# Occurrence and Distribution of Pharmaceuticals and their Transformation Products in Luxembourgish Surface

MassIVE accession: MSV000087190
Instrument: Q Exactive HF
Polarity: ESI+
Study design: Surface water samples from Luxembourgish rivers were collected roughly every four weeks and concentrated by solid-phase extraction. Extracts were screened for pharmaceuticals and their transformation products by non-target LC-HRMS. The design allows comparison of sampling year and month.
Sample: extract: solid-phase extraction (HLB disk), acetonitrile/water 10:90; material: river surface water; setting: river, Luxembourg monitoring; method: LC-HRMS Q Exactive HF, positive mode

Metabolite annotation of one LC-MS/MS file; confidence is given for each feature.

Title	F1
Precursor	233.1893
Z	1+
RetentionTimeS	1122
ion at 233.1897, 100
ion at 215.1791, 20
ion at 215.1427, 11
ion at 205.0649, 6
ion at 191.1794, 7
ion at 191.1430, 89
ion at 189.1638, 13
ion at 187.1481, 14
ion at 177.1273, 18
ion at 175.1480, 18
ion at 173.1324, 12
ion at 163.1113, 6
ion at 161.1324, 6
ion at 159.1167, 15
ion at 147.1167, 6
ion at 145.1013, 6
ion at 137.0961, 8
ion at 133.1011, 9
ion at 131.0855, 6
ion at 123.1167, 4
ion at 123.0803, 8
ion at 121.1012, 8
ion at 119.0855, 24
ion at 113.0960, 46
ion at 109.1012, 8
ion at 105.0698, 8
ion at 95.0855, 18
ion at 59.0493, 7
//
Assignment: Composition C16H25O+; not identified further.
Peak assignments: 233.1897 C16H25O+ (precursor); 215.1791 C16H23+ loss of H2O; 191.1794 C14H23+ loss of C2H2O; 191.1430 C13H19O+ loss of C3H6; 189.1638 C14H21+ loss of C2H4O; 187.1481 C14H19+ loss of C2H6O; 177.1273 C12H17O+ loss of C4H8; 175.1480 C13H19+ loss of C3H6O; 173.1324 C13H17+ loss of C3H8O; 163.1113 C11H15O+ loss of C5H10; 161.1324 C12H17+ loss of C4H8O; 159.1167 C12H15+ loss of C4H10O; 147.1167 C11H15+ loss of C5H10O; 145.1013 C11H13+ loss of C5H12O; 137.0961 C9H13O+ loss of C7H12; 133.1011 C10H13+; 131.0855 C10H11+; 123.1167 C9H15+; 123.0803 C8H11O+; 121.1012 C9H13+; 119.0855 C9H11+; 113.0960 C7H13O+; 109.1012 C8H13+; 105.0698 C8H9+; 95.0855 C7H11+; 59.0493 C3H7O+

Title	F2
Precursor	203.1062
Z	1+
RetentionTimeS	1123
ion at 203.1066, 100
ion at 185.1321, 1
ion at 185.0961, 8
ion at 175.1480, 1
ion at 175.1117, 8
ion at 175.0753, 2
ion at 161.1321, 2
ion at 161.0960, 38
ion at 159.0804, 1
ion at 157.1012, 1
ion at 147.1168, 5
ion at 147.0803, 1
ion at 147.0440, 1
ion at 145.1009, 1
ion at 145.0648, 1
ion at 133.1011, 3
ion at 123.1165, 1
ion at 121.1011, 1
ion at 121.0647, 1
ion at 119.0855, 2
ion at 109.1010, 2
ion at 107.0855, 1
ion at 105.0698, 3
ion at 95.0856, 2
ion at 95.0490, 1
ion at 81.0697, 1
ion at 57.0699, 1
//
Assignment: Composition C13H15O2+; not identified further.
Peak assignments: 203.1066 C13H15O2+ (precursor); 185.0961 C13H13O+ loss of H2O; 175.1117 C12H15O+ loss of CO; 175.0753 C11H11O2+ loss of C2H4; 161.0960 C11H13O+ loss of C2H2O; 147.1168 C11H15+ loss of C2O2; 133.1011 C10H13+ loss of C3H2O2; 119.0855 C9H11+ loss of C4H4O2; 105.0698 C8H9+ loss of C5H6O2; 95.0856 C7H11+

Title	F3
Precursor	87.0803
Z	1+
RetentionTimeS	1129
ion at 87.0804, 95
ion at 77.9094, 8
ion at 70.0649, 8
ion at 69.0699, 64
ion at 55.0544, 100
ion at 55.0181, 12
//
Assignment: Composition C5H11O+; not identified further.
Peak assignments: 87.0804 C5H11O+ (precursor); 69.0699 C5H9+ loss of H2O; 55.0544 C4H7+ loss of CH4O
Candidates for C5H10O [M+H]+, with the chance of each: Cyclopentanol, OC1CCCC1: 0.12; 2-methylbutanal, CCC(C)C=O: 0.12; Tetrahydropyran, C1CCOCC1: 0.12; Isovaleraldehyde, CC(C)CC=O: 0.10; 3-ethyloxetane, CCC1COC1: 0.09; something else: 0.45

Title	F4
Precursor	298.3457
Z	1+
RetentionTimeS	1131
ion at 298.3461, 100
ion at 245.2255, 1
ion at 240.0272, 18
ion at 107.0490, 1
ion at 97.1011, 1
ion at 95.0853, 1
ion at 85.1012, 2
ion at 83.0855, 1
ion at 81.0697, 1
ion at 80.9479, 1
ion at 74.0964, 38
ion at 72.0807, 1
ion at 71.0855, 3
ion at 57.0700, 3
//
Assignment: Composition C20H44N+; not identified further. Class: Organonitrogen compounds.
Peak assignments: 298.3461 C20H44N+ (precursor); 85.1012 C6H13+; 74.0964 C4H12N+; 71.0855 C5H11+; 57.0700 C4H9+

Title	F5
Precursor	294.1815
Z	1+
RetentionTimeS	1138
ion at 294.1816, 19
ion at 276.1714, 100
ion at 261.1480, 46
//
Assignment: Level 4: C15H23N3O3 | [M+H]+.
Peak assignments: 294.1816 C15H24N3O3+ (precursor); 276.1714 C15H22N3O2+ loss of H2O; 261.1480 C14H19N3O2+•

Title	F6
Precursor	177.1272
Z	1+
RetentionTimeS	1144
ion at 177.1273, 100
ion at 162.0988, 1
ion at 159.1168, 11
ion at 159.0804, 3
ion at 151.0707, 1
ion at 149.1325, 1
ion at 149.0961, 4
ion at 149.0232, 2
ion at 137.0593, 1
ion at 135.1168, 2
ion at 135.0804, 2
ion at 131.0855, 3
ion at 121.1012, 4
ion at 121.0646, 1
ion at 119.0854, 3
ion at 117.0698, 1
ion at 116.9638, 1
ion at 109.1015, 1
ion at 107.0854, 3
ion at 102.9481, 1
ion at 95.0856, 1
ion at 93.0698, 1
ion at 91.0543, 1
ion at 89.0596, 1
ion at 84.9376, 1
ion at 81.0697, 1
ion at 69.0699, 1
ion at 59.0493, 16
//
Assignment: Composition C12H17O+; not identified further.
Peak assignments: 177.1273 C12H17O+ (precursor); 159.1168 C12H15+ loss of H2O; 149.1325 C11H17+ loss of CO; 149.0961 C10H13O+ loss of C2H4; 135.1168 C10H15+ loss of C2H2O; 135.0804 C9H11O+ loss of C3H6; 131.0855 C10H11+ loss of C2H6O; 121.1012 C9H13+ loss of C3H4O; 121.0646 C8H9O+ loss of C4H8; 119.0854 C9H11+ loss of C3H6O; 117.0698 C9H9+ loss of C3H8O; 109.1015 C8H13+ loss of C4H4O; 107.0854 C8H11+ loss of C4H6O; 95.0856 C7H11+ loss of C5H6O; 93.0698 C7H9+ loss of C5H8O; 91.0543 C7H7+ loss of C5H10O; 81.0697 C6H9+ loss of C6H8O; 69.0699 C5H9+; 59.0493 C3H7O+

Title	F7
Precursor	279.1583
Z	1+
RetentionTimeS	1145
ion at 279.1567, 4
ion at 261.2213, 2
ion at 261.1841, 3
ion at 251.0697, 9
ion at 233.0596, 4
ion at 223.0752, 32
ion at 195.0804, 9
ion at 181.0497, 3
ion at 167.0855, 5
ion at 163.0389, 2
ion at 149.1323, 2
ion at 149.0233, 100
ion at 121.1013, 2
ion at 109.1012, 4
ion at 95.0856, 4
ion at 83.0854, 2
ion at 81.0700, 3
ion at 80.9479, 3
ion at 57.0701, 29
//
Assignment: Likely formula C16H22O4 ([M+H]+, ion C16H23O4+). Class: Benzene and substituted derivatives.
Peak assignments: 279.1567 C16H23O4+ (precursor); 195.0804 C14H11O+ loss of C2H12O3; 167.0855 C13H11+; 149.0233 C8H5O3+; 57.0701 C4H9+
Candidates for C16H22O4 [M+H]+, with the chance of each: Diisobutyl phthalate, CC(C)COC(=O)c1ccccc1C(=O)OCC(C)C: 0.09; Octyl hydrogen phthalate, CCCCCCCCOC(=O)c1ccccc1C(=O)O: 0.04; Dibutyl phthalate, CCCCOC(=O)c1ccccc1C(=O)OCCCC: 0.03; something else: 0.84

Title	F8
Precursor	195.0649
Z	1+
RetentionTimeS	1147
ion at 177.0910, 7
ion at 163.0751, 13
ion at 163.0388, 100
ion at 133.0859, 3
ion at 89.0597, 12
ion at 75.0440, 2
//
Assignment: Likely formula C10H10O4 ([M+H]+, ion C10H11O4+). Class: Benzene and substituted derivatives.
Peak assignments: 163.0388 C9H7O3+ loss of CH4O
Candidates for C10H10O4 [M+H]+, with the chance of each: Dimethyl phthalate, COC(=O)c1ccccc1C(=O)OC: 0.30; something else: 0.70

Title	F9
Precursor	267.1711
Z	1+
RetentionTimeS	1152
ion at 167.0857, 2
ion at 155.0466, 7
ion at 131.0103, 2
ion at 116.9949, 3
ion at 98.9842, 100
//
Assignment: C12H27O4P, seen as [M+H]+; assigned to Tributyl phosphate, CCCCOP(=O)(OCCCC)OCCCC. Class: Organic phosphoric acids and derivatives.
Peak assignments: 155.0466 C4H12O4P+; 98.9842 H4O4P+
Candidates for C12H27O4P [M+H]+, with the chance of each: Tributyl phosphate, CCCCOP(=O)(OCCCC)OCCCC: 0.92; something else: 0.08

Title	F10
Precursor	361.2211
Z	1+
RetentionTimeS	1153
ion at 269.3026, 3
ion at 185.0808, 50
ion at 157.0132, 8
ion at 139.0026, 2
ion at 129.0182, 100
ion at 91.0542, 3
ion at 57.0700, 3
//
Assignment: Neutral formula C18H32O7 ([M+H]+); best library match Tributyl citrate, SMILES CCCCOC(=O)CC(O)(CC(=O)OCCCC)C(=O)OCCCC.
Peak assignments: 185.0808 C9H13O4+; 157.0132 C6H5O5+; 129.0182 C5H5O4+; 57.0700 C4H9+ from *CCCC

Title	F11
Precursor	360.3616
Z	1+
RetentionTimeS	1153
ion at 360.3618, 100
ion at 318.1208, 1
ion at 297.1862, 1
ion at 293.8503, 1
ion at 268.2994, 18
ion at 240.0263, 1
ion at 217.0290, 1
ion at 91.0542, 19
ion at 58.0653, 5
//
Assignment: Cetalkonium, CCCCCCCCCCCCCCCC[N+](C)(C)Cc1ccccc1 or a close isomer (C25H46N, [M]+). Class: Benzene and substituted derivatives.
Peak assignments: 360.3618 C25H46N+ (precursor); 268.2994 C18H38N+ loss of C7H8; 91.0542 C7H7+; 58.0653 C3H8N+
Candidates for C25H46N [M]+, with the chance of each: Cetalkonium, CCCCCCCCCCCCCCCC[N+](C)(C)Cc1ccccc1: 0.97; something else: 0.03

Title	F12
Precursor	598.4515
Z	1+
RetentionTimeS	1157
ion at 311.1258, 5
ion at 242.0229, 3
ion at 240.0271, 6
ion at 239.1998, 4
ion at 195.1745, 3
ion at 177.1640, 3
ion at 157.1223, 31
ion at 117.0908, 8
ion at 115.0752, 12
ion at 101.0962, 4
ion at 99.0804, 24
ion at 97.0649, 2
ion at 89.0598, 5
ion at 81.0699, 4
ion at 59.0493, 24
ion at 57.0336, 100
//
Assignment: Likely formula C30H60O10 ([M+NH4]+, ion C30H64NO10+). Class: Organooxygen compounds.
Peak assignments: 157.1223 C9H17O2+; 117.0908 C6H13O2+; 115.0752 C6H11O2+; 99.0804 C6H11O+; 89.0598 C4H9O2+; 59.0493 C3H7O+; 57.0336 C3H5O+
Candidates for C30H60O10 [M+NH4]+, with the chance of each: C=CCOCC(C)OCC(C)OCC(C)OCC(C)OCC(C)OCC(C)OCC(C)OCC(C)OCC(C)O (in silico): 0.18; C=CCOC(C)COC(C)COC(C)COC(C)COC(C)COC(C)COC(C)COC(C)COC(C)CO (in silico): 0.05; something else: 0.77
